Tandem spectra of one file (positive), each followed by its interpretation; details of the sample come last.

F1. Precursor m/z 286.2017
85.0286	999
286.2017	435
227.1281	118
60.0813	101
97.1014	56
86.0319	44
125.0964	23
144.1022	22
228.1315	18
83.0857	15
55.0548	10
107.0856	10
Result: Ion formula C15H28NO4+; adduct and structure open. Retention time: 3.1 min.
Assigned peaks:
- 60.0813 = C3H10N+
- 85.0286 = C4H5O2+
- 97.1014 = C7H13+
- 227.1281 = C12H19O4+ loss of C3H9N
- 286.2017 = C15H28NO4+ (precursor)

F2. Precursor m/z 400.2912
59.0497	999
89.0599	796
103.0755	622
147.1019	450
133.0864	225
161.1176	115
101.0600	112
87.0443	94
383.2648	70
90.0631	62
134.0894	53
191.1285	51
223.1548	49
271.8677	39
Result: Ion C18H42NO8+, likely [M+NH4]+ of C18H38O8; structure open. Retention time: 3.0 min.
Assigned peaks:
- 59.0497 = C3H7O+
- 87.0443 = C4H7O2+
- 89.0599 = C4H9O2+
- 101.0600 = C5H9O2+
- 103.0755 = C5H11O2+
- 133.0864 = C6H13O3+
- 147.1019 = C7H15O3+
- 161.1176 = C8H17O3+
- 191.1285 = C9H19O4+
- 223.1548 = C10H23O5+
- 383.2648 = C18H39O8+ loss of NH3

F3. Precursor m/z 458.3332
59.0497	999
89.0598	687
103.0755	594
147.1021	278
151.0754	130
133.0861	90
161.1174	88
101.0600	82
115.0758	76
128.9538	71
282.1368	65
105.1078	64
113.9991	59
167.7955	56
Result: Ion C21H48NO9+, likely [M+NH4]+ of C21H44O9; structure open. Retention time: 3.2 min.
Chance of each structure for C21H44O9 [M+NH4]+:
- 17% CCCCOCCOCCOCCOCCOCCOCCOCCOCCOC
- 83% none of these
Assigned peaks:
- 59.0497 = C3H7O+
- 89.0598 = C4H9O2+
- 101.0600 = C5H9O2+
- 103.0755 = C5H11O2+
- 115.0758 = C6H11O2+
- 133.0861 = C6H13O3+
- 147.1021 = C7H15O3+
- 151.0754 = C9H11O2+
- 161.1174 = C8H17O3+

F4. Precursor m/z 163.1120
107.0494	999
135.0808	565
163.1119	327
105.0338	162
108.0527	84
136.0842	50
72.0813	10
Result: Ion formula C11H15O+; adduct and structure open. Retention time: 3.9 min.
Chance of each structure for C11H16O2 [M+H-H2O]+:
- 18% 1-(4-ethoxyphenyl)propan-1-ol, CCOc1ccc(C(O)CC)cc1
- 82% none of these
Assigned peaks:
- 105.0338 = C7H5O+ loss of C4H10
- 107.0494 = C7H7O+ loss of C4H8
- 135.0808 = C9H11O+ loss of C2H4
- 163.1119 = C11H15O+ (precursor)

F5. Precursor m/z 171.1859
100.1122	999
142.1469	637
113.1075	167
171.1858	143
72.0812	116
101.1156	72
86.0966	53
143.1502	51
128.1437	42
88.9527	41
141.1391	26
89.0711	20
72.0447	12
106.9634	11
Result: Ion C10H23N2+, likely [M+H]+ of C10H22N2; structure open. Retention time: 3.9 min.
Chance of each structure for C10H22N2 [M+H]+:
- 17% N,N,N',N'-tetraethylethene-1,2-diamine, CCN(C=CN(CC)CC)CC
- 83% none of these
Assigned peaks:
- 72.0812 = C4H10N+ loss of C6H13N
- 86.0966 = C5H12N+ loss of C5H11N
- 100.1122 = C6H14N+ loss of C4H9N
- 113.1075 = C6H13N2+ loss of C4H10
- 128.1437 = C8H18N+ loss of C2H5N
- 171.1858 = C10H23N2+ (precursor)

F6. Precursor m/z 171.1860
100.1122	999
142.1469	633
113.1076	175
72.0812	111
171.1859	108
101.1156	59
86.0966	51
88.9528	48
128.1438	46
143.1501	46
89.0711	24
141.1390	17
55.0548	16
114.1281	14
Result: Ion C10H23N2+, likely [M+H]+ of C10H22N2; structure open. Retention time: 3.6 min.
Chance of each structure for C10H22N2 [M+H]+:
- 17% N,N,N',N'-tetraethylethene-1,2-diamine, CCN(C=CN(CC)CC)CC
- 83% none of these
Assigned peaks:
- 72.0812 = C4H10N+ loss of C6H13N
- 86.0966 = C5H12N+ loss of C5H11N
- 100.1122 = C6H14N+ loss of C4H9N
- 113.1076 = C6H13N2+ loss of C4H10
- 128.1438 = C8H18N+ loss of C2H5N
- 171.1859 = C10H23N2+ (precursor)

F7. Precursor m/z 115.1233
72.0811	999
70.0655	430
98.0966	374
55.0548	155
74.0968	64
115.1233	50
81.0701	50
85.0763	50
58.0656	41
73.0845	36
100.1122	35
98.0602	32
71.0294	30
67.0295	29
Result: Ion C6H15N2+, likely [M+H]+ of C6H14N2; structure open. Retention time: 3.0 min.
Chance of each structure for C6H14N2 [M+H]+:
- 12% 2-(butylideneamino)ethanamine, CCCC=NCCN
- 3% 2,3-dimethylpiperazine, CC1NCCNC1C
- 85% none of these
Assigned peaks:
- 55.0548 = C4H7+ loss of C2H8N2
- 58.0656 = C3H8N+ loss of C3H7N
- 70.0655 = C4H8N+ loss of C2H7N
- 72.0811 = C4H10N+ loss of C2H5N
- 74.0968 = C4H12N+ loss of C2H3N
- 85.0763 = C4H9N2+ loss of C2H6
- 98.0966 = C6H12N+ loss of NH3
- 115.1233 = C6H15N2+ (precursor)

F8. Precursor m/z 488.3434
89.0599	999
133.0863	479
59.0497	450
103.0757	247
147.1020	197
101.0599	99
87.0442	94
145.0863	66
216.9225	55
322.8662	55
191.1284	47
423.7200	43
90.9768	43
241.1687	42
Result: Ion C22H50NO10+, likely [M+NH4]+ of C22H46O10; structure open. Likely class: Organooxygen compounds. Retention time: 3.1 min.
Chance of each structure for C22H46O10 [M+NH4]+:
- 28% CCCOCCOCCOCCOCCOCCOCCOCCOCCOCCOC
- 11% COCCOCCOCCOCCOCCOCCOCCOCCOCCOC(C)C
- 61% none of these
Assigned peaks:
- 59.0497 = C3H7O+
- 87.0442 = C4H7O2+
- 89.0599 = C4H9O2+
- 101.0599 = C5H9O2+
- 103.0757 = C5H11O2+
- 133.0863 = C6H13O3+
- 145.0863 = C7H13O3+
- 147.1020 = C7H15O3+
- 191.1284 = C9H19O4+

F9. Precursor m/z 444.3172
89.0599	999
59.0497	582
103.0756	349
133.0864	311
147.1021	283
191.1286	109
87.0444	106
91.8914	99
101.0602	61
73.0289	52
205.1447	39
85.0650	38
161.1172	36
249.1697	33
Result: Ion C20H46NO9+, likely [M+NH4]+ of C20H42O9; structure open. Retention time: 3.1 min.
Assigned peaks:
- 59.0497 = C3H7O+
- 73.0289 = C3H5O2+
- 87.0444 = C4H7O2+
- 89.0599 = C4H9O2+
- 101.0602 = C5H9O2+
- 103.0756 = C5H11O2+
- 133.0864 = C6H13O3+
- 147.1021 = C7H15O3+
- 191.1286 = C9H19O4+

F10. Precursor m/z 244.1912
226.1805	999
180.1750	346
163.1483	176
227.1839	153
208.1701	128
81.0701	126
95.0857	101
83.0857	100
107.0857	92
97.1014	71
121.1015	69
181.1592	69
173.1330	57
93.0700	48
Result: Ion C13H26NO3+, likely [M+H]+ of C13H25NO3; structure open. Retention time: 3.8 min.
Chance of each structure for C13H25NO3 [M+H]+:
- 21% 13-amino-13-oxotridecanoic acid, NC(=O)CCCCCCCCCCCC(=O)O (in silico)
- 79% none of these
Assigned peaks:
- 81.0701 = C6H9+
- 83.0857 = C6H11+
- 93.0700 = C7H9+
- 95.0857 = C7H11+
- 97.1014 = C7H13+
- 107.0857 = C8H11+
- 121.1015 = C9H13+
- 163.1483 = C12H19+ loss of CH7NO3
- 173.1330 = C13H17+ loss of H9NO3
- 180.1750 = C12H22N+ loss of CH2O2 + H2O
- 181.1592 = C12H21O+ loss of CH5NO2
- 208.1701 = C13H22NO+ loss of 2 H2O
- 226.1805 = C13H24NO2+ loss of H2O

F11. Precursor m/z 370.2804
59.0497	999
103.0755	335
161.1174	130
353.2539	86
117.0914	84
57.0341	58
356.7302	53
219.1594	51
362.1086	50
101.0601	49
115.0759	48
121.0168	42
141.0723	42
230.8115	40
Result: Ion C17H40NO7+, likely [M+NH4]+ of C17H36O7; structure open. Likely class: Organooxygen compounds. Retention time: 3.2 min.
Chance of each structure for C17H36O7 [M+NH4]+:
- 10% CC(O)COC(C)COC(C)COC(C)COC(C)COCCO (in silico)
- 3% CC(CO)OCC(C)OCC(C)OCC(C)OCC(C)OCCO (in silico)
- 87% none of these
Assigned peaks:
- 57.0341 = C3H5O+
- 59.0497 = C3H7O+
- 101.0601 = C5H9O2+
- 103.0755 = C5H11O2+
- 115.0759 = C6H11O2+
- 117.0914 = C6H13O2+
- 161.1174 = C8H17O3+
- 353.2539 = C17H37O7+ loss of NH3

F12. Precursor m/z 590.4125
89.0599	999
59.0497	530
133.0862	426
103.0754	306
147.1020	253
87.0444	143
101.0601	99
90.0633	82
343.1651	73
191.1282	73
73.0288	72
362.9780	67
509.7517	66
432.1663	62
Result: Ion C27H60NO12+, likely [M+NH4]+ of C27H56O12; structure open. Likely class: Organooxygen compounds. Retention time: 3.4 min.
Assigned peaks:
- 59.0497 = C3H7O+
- 73.0288 = C3H5O2+
- 87.0444 = C4H7O2+
- 89.0599 = C4H9O2+
- 101.0601 = C5H9O2+
- 103.0754 = C5H11O2+
- 133.0862 = C6H13O3+
- 147.1020 = C7H15O3+
- 191.1282 = C9H19O4+

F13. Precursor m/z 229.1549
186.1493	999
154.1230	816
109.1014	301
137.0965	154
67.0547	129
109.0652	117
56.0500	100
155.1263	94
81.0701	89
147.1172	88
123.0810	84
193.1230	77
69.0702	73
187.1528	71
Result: Ion formula C11H21N2O3+; adduct and structure open. Retention time: 3.1 min.
Chance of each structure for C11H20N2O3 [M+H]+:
- 30% Desthiobiotin methyl ester, COC(=O)CCCCCC1NC(=O)NC1C
- 70% none of these
Assigned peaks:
- 56.0500 = C3H6N+
- 67.0547 = C5H7+
- 69.0702 = C5H9+
- 81.0701 = C6H9+
- 109.0652 = C7H9O+
- 109.1014 = C8H13+
- 123.0810 = C8H11O+
- 137.0965 = C9H13O+ loss of C2H8N2O2
- 154.1230 = C9H16NO+ loss of C2H5NO2
- 186.1493 = C10H20NO2+ loss of HNCO

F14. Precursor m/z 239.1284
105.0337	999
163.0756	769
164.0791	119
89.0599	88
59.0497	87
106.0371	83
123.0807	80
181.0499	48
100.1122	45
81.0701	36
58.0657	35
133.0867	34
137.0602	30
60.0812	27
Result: Ion C13H19O4+, likely [M+H]+ of C13H18O4; structure open. Retention time: 3.8 min.
Chance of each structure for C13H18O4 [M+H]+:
- 14% 2-[2-(2-methoxyethoxy)ethoxy]-1-phenylethanone, COCCOCCOCC(=O)c1ccccc1
- 9% 1-(2-hydroxypropoxy)propan-2-yl benzoate, CC(O)COCC(C)OC(=O)c1ccccc1
- 77% none of these
Assigned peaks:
- 59.0497 = C3H7O+
- 89.0599 = C4H9O2+
- 105.0337 = C7H5O+
- 123.0807 = C8H11O+
- 163.0756 = C10H11O2+ loss of C3H8O2
- 181.0499 = C9H9O4+ loss of C4H10

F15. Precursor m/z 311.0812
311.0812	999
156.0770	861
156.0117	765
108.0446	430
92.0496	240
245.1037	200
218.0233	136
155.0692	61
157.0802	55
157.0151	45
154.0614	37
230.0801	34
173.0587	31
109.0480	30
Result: [M+H]+, C12H14N4O4S, c1(OC)nc(NS(=O)(=O)c2ccc(N)cc2)cc(OC)n1, Sulfadimethoxine [level 2] Could also be Sulfadoxine (COc1ncnc(NS(=O)(=O)c2ccc(N)cc2)c1OC). Retention time: 3.4 min.
Assigned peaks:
- 92.0496 = C6H6N+
- 108.0446 = C6H6NO+
- 154.0614 = C6H8N3O2+
- 156.0117 = C6H6NO2S+
- 156.0770 = C6H10N3O2+
- 218.0233 = C6H8N3O4S+ loss of C6H7N
- 245.1037 = C12H13N4O2+ loss of H2O2S
- 311.0812 = C12H15N4O4S+ (precursor)

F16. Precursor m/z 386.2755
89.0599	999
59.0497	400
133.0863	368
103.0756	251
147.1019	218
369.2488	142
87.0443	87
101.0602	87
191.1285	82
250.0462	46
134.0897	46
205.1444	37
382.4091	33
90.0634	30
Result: Ion C17H40NO8+, likely [M+NH4]+ of C17H36O8; structure open. Retention time: 2.8 min.
Assigned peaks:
- 59.0497 = C3H7O+
- 87.0443 = C4H7O2+
- 89.0599 = C4H9O2+
- 101.0602 = C5H9O2+
- 103.0756 = C5H11O2+
- 133.0863 = C6H13O3+
- 147.1019 = C7H15O3+
- 191.1285 = C9H19O4+
- 369.2488 = C17H37O8+ loss of NH3

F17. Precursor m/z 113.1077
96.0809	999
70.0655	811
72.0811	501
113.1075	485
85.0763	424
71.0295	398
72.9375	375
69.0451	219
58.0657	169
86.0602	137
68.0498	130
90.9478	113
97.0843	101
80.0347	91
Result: Ion formula C6H13N2+; adduct and structure open. Retention time: 3.1 min.
Assigned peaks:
- 58.0657 = C3H8N+ loss of C3H5N
- 68.0498 = C4H6N+ loss of C2H7N
- 69.0451 = C3H5N2+ loss of C3H8
- 70.0655 = C4H8N+ loss of C2H5N
- 72.0811 = C4H10N+ loss of C2H3N
- 85.0763 = C4H9N2+ loss of C2H4
- 96.0809 = C6H10N+ loss of NH3
- 113.1075 = C6H13N2+ (precursor)

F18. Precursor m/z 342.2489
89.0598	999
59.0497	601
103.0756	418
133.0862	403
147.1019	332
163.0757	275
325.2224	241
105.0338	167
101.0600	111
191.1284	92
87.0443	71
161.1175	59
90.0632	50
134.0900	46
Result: Ion C15H36NO7+, likely [M+NH4]+ of C15H32O7; structure open. Retention time: 2.7 min.
Chance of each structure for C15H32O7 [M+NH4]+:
- 11% CCOCCOCCOCCOCCOCCOCCOC
- 8% COCCOCCCOCCOCCOCCOCCOC (in silico)
- 3% OCCCOCCCOCCCOCCOCCOCCO (in silico)
- 78% none of these
Assigned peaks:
- 59.0497 = C3H7O+
- 87.0443 = C4H7O2+
- 89.0598 = C4H9O2+
- 101.0600 = C5H9O2+
- 103.0756 = C5H11O2+
- 105.0338 = C7H5O+
- 133.0862 = C6H13O3+
- 147.1019 = C7H15O3+
- 161.1175 = C8H17O3+
- 163.0757 = C10H11O2+
- 325.2224 = C15H33O7+ loss of NH3

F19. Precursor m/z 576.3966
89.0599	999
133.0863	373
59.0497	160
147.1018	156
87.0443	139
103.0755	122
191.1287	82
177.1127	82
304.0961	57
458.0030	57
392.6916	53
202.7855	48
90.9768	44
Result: Ion C26H58NO12+, likely [M+NH4]+ of C26H54O12; structure open. Likely class: Organooxygen compounds. Retention time: 3.2 min.
Chance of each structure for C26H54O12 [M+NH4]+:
- 21% COCCOCCOCCOCCOCCOCCOCCOCCOCCOCCOCCOC(C)C
- 9% CCCOCCOCCOCCOCCOCCOCCOCCOCCOCCOCCOCCOC
- 4% CCCOCCOCCOCCOCC(COCCOCCOCCOC)OCCOCCOCCOC
- 66% none of these
Assigned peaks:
- 59.0497 = C3H7O+
- 87.0443 = C4H7O2+
- 89.0599 = C4H9O2+
- 103.0755 = C5H11O2+
- 133.0863 = C6H13O3+
- 147.1018 = C7H15O3+
- 177.1127 = C8H17O4+
- 191.1287 = C9H19O4+

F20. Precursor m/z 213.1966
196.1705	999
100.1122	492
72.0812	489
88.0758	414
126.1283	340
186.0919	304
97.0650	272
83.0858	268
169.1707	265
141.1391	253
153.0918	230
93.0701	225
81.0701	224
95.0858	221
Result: Tentative composition C12H25N2O+. Retention time: 3.1 min.
Assigned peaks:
- 72.0812 = C4H10N+
- 81.0701 = C6H9+
- 83.0858 = C6H11+
- 88.0758 = C4H10NO+
- 93.0701 = C7H9+
- 95.0858 = C7H11+
- 97.0650 = C6H9O+
- 100.1122 = C6H14N+
- 126.1283 = C8H16N+ loss of C4H9NO
- 141.1391 = C8H17N2+ loss of C4H8O
- 169.1707 = C10H21N2+ loss of C2H4O
- 196.1705 = C12H22NO+ loss of NH3

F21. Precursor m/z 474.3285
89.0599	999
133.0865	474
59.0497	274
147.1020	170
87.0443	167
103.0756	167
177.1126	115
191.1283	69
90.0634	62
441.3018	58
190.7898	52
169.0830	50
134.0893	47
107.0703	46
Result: Ion C21H48NO10+, likely [M+NH4]+ of C21H44O10; structure open. Likely class: Organooxygen compounds. Retention time: 3.0 min.
Chance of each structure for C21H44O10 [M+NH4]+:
- 12% CCOCCOCCOCCOCCOCCOCCOCCOCCOCCOC
- 88% none of these
Assigned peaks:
- 59.0497 = C3H7O+
- 87.0443 = C4H7O2+
- 89.0599 = C4H9O2+
- 103.0756 = C5H11O2+
- 107.0703 = C4H11O3+
- 133.0865 = C6H13O3+
- 147.1020 = C7H15O3+
- 177.1126 = C8H17O4+
- 191.1283 = C9H19O4+

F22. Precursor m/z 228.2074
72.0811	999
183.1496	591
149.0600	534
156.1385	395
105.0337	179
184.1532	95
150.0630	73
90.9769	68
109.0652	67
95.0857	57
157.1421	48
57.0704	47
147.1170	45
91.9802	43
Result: Ion formula C12H26N3O+; adduct and structure open. Retention time: 3.2 min.
Assigned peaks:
- 57.0704 = C4H9+
- 72.0811 = C4H10N+
- 95.0857 = C7H11+
- 105.0337 = C7H5O+
- 109.0652 = C7H9O+
- 156.1385 = C9H18NO+ loss of C3H8N2
- 183.1496 = C10H19N2O+ loss of C2H7N

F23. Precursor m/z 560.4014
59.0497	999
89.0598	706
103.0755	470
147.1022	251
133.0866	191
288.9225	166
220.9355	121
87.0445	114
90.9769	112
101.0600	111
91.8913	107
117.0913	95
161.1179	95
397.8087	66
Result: Ion C26H58NO11+, likely [M+NH4]+ of C26H54O11; structure open. Retention time: 3.5 min.
Assigned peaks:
- 59.0497 = C3H7O+
- 87.0445 = C4H7O2+
- 89.0598 = C4H9O2+
- 101.0600 = C5H9O2+
- 103.0755 = C5H11O2+
- 117.0913 = C6H13O2+
- 133.0866 = C6H13O3+
- 147.1022 = C7H15O3+
- 161.1179 = C8H17O3+

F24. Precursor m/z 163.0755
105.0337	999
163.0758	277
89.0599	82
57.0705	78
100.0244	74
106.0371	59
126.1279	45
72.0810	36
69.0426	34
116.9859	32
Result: Ion formula C10H11O2+; adduct and structure open. Retention time: 3.8 min.
Chance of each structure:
- 5% 3-hydroxypropyl benzoate, O=C(OCCCO)c1ccccc1 as [M+H-H2O]+
- 5% Benzoylacetone, CC(=O)CC(=O)c1ccccc1 as [M+H]+
- 4% Allyl benzoate, C=CCOC(=O)c1ccccc1 as [M+H]+
- 86% none of these
Assigned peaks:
- 105.0337 = C7H5O+ loss of C3H6O
- 163.0758 = C10H11O2+ (precursor)

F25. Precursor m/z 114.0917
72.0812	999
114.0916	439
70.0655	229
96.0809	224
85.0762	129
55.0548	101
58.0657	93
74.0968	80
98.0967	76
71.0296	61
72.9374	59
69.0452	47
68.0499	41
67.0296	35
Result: Ion formula C6H12NO+; adduct and structure open. Retention time: 3.9 min.
Assigned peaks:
- 55.0548 = C4H7+ loss of C2H5NO
- 58.0657 = C3H8N+ loss of C3H4O
- 68.0499 = C4H6N+ loss of C2H6O
- 70.0655 = C4H8N+ loss of C2H4O
- 72.0812 = C4H10N+ loss of C2H2O
- 96.0809 = C6H10N+ loss of H2O
- 114.0916 = C6H12NO+ (precursor)

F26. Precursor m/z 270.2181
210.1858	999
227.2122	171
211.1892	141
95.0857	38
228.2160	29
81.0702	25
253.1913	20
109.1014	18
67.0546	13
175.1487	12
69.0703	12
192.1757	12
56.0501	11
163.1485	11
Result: Ion C14H28N3O2+, likely [M+H]+ of C14H27N3O2; structure open. Retention time: 3.3 min.
Assigned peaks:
- 210.1858 = C13H24NO+ loss of CH4N2O
- 227.2122 = C13H27N2O+ loss of HNCO

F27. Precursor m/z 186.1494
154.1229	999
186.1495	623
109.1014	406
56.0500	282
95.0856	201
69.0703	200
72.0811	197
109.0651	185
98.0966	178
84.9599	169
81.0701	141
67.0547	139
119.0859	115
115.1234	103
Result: Ion C10H20NO2+, likely [M+H]+ of C10H19NO2; structure open. Retention time: 3.1 min.
Chance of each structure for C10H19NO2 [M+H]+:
- 12% methyl 2-[1-(aminomethyl)cyclohexyl]acetate, COC(=O)CC1(CN)CCCCC1
- 88% none of these
Assigned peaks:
- 56.0500 = C3H6N+
- 67.0547 = C5H7+
- 69.0703 = C5H9+
- 72.0811 = C4H10N+
- 81.0701 = C6H9+
- 95.0856 = C7H11+ loss of C3H9NO2
- 98.0966 = C6H12N+ loss of C4H8O2
- 109.0651 = C7H9O+ loss of C3H11NO
- 109.1014 = C8H13+ loss of C2H7NO2
- 119.0859 = C9H11+ loss of CH9NO2
- 154.1229 = C9H16NO+ loss of CH4O
- 186.1495 = C10H20NO2+ (precursor)

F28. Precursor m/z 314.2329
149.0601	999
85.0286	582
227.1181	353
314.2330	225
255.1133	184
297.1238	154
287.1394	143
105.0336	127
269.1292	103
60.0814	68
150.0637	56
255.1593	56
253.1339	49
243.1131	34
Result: Lipid: CAR 10:1 (C17H31NO4, [M+H]+). Retention time: 3.8 min.
Assigned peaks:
- 60.0814 = C3H10N+
- 85.0286 = C4H5O2+
- 105.0336 = C7H5O+
- 149.0601 = C9H9O2+
- 255.1593 = C14H23O4+ loss of C3H9N
- 314.2330 = C17H32NO4+ (precursor)

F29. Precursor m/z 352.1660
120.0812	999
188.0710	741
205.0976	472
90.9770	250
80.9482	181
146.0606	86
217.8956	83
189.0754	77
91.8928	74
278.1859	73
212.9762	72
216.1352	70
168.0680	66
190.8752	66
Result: [M+H]+ of C20H21N3O3: H-phe-trp-oh, NC(Cc1ccccc1)C(=O)NC(Cc1c[nH]c2ccccc12)C(=O)O, or an isomer much like it. Retention time: 2.9 min.
Chance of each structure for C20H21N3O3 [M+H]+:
- 97% H-phe-trp-oh, NC(Cc1ccccc1)C(=O)NC(Cc1c[nH]c2ccccc12)C(=O)O
- 3% none of these
Assigned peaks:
- 120.0812 = C8H10N+
- 146.0606 = C9H8NO+
- 188.0710 = C11H10NO2+
- 205.0976 = C11H13N2O2+

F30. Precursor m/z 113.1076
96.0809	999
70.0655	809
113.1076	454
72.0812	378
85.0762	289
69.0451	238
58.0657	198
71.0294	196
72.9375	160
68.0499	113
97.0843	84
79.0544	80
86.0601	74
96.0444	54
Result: Ion formula C6H13N2+; adduct and structure open. Retention time: 3.6 min.
Assigned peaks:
- 58.0657 = C3H8N+ loss of C3H5N
- 68.0499 = C4H6N+ loss of C2H7N
- 69.0451 = C3H5N2+ loss of C3H8
- 70.0655 = C4H8N+ loss of C2H5N
- 72.0812 = C4H10N+ loss of C2H3N
- 85.0762 = C4H9N2+ loss of C2H4
- 96.0809 = C6H10N+ loss of NH3
- 113.1076 = C6H13N2+ (precursor)

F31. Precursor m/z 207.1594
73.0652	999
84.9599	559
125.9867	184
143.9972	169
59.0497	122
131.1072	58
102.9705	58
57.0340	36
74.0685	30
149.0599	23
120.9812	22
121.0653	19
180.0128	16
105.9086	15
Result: Ion C10H23O4+, likely [M+H]+ of C10H22O4; structure open. Retention time: 2.7 min.
Chance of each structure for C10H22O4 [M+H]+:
- 48% COCC(C)OCC(C)OCC(C)O
- 11% 2-[2-(2-methoxypropoxy)propoxy]propan-1-ol, COC(C)COC(C)COC(C)CO
- 4% 2-[1-(1-methoxypropan-2-yloxy)propan-2-yloxy]propan-1-ol, COCC(C)OCC(C)OC(C)CO
- 4% 1-[1-(2-methoxypropoxy)propan-2-yloxy]propan-2-ol, COC(C)COCC(C)OCC(C)O
- 33% none of these
Assigned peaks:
- 59.0497 = C3H7O+
- 73.0652 = C4H9O+
- 131.1072 = C7H15O2+ loss of C3H8O2

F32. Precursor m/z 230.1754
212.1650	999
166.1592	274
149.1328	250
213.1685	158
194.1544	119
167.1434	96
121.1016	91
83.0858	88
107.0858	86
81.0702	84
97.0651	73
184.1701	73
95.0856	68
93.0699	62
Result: Ion C12H24NO3+, likely [M+H]+ of C12H23NO3; structure open. Retention time: 3.5 min.
Chance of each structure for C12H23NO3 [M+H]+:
- 21% 12-amino-12-oxododecanoic acid, NC(=O)CCCCCCCCCCC(=O)O (in silico)
- 79% none of these
Assigned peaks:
- 81.0702 = C6H9+
- 83.0858 = C6H11+
- 93.0699 = C7H9+
- 95.0856 = C7H11+
- 97.0651 = C6H9O+
- 107.0858 = C8H11+
- 121.1016 = C9H13+
- 149.1328 = C11H17+ loss of CH7NO3
- 166.1592 = C11H20N+ loss of CH2O2 + H2O
- 167.1434 = C11H19O+ loss of CH5NO2
- 184.1701 = C11H22NO+ loss of CH2O2
- 194.1544 = C12H20NO+ loss of 2 H2O
- 212.1650 = C12H22NO2+ loss of H2O

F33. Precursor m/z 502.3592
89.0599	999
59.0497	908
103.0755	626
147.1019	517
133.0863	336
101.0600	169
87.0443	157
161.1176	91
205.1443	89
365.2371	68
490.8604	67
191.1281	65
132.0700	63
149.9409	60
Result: Ion C23H52NO10+, likely [M+NH4]+ of C23H48O10; structure open. Retention time: 3.3 min.
Chance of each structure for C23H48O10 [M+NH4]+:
- 20% CCCCOCCOCCOCCOCCOCCOCCOCCOCCOCCOC
- 80% none of these
Assigned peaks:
- 59.0497 = C3H7O+
- 87.0443 = C4H7O2+
- 89.0599 = C4H9O2+
- 101.0600 = C5H9O2+
- 103.0755 = C5H11O2+
- 133.0863 = C6H13O3+
- 147.1019 = C7H15O3+
- 161.1176 = C8H17O3+
- 191.1281 = C9H19O4+
- 205.1443 = C10H21O4+

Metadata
Species: Homo sapiens
Mass spectrometer: Q Exactive
Material: serum
Data set: U19 T1000 Serum Untargeted Metabolomics
Accession: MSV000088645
